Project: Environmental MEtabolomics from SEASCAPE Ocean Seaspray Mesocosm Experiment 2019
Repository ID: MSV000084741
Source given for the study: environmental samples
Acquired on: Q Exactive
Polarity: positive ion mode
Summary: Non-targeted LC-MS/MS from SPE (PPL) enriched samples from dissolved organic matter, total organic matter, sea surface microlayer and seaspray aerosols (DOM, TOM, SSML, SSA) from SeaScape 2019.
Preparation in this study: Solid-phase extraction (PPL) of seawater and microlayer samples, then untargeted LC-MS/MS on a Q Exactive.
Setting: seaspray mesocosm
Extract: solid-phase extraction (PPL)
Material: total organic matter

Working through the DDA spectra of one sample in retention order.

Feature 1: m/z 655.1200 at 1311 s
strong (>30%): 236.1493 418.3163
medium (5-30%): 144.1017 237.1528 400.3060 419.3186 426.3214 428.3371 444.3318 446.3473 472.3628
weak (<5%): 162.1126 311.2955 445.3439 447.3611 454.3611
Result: Unknown.

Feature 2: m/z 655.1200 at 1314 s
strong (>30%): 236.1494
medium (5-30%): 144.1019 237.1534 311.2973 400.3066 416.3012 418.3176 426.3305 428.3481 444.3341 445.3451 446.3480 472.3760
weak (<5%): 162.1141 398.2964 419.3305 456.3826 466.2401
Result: No confident match or formula.

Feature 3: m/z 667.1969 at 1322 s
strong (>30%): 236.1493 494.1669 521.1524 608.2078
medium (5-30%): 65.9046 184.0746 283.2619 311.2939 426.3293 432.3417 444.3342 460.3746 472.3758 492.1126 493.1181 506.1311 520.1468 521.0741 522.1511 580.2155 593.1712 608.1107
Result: Unassigned.
